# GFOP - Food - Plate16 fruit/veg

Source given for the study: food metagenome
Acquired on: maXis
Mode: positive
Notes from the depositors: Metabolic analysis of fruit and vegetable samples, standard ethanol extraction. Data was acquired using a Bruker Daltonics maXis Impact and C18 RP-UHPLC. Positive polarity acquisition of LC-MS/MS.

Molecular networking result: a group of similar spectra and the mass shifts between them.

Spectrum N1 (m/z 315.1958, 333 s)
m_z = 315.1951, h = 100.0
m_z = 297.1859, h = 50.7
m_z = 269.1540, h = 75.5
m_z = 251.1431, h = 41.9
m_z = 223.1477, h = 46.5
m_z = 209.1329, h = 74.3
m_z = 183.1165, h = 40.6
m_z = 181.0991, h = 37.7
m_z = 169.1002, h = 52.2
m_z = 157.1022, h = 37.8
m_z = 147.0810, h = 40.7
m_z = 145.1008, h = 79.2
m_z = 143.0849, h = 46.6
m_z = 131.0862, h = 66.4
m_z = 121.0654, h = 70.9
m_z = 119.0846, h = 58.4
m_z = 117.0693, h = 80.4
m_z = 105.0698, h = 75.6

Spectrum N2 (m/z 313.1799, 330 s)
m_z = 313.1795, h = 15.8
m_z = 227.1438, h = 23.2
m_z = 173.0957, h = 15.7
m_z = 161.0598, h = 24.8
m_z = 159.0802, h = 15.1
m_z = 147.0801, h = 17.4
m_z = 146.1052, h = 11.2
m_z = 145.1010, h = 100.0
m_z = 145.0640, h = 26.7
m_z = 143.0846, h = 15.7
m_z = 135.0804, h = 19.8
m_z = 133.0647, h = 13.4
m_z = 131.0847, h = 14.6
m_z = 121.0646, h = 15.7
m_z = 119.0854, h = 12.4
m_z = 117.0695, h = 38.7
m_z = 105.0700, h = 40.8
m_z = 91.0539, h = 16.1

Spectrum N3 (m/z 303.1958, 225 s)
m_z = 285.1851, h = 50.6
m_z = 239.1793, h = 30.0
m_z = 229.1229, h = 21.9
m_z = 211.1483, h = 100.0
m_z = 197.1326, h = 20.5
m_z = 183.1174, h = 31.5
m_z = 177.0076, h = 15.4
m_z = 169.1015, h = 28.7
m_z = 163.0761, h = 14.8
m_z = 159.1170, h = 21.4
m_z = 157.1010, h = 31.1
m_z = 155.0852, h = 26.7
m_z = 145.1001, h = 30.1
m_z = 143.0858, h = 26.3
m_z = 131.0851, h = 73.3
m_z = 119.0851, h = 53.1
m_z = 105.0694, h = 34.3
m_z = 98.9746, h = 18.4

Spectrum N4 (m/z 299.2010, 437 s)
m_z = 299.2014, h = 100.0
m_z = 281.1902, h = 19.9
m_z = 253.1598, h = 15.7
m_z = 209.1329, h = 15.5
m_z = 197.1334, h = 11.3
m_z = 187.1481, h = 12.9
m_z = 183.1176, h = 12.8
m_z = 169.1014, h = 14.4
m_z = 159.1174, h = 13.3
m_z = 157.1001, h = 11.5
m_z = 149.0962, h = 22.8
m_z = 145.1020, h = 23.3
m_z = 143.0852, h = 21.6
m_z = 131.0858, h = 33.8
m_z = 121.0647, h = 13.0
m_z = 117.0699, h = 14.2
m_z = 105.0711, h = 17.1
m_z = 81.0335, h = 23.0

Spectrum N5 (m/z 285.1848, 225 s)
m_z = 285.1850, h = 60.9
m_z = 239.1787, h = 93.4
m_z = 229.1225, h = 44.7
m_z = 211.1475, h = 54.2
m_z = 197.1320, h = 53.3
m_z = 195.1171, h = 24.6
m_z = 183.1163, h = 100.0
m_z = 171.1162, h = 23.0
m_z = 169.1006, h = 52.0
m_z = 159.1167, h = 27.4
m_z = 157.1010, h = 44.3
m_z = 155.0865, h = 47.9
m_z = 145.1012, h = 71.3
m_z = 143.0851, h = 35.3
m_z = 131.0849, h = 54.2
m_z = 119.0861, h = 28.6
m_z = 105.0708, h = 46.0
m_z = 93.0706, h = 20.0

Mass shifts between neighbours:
N1 - N4: 15.9948 (+O)
N2 - N4: 13.9789 (+O -H2)
N1 - N3: 12.0000 (+C)
N3 - N5: 18.0110 (+H2O)

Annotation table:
N4: Best structure, with high confidence: Cafestol, CC12CCc3occc3C1CCC13CC(CCC12)C(O)(CO)C3 (C20H28O3, [M+H-H2O]+). Estimated probability 0.99.
N1: Composition C20H27O3+; not identified further. Estimated probability 0.99.
N2: Composition C20H25O3+; not identified further. Estimated probability 1.00.
N3: Composition C19H27O3+; not identified further. Estimated probability 1.00.
N5: Composition C19H25O2+; not identified further.
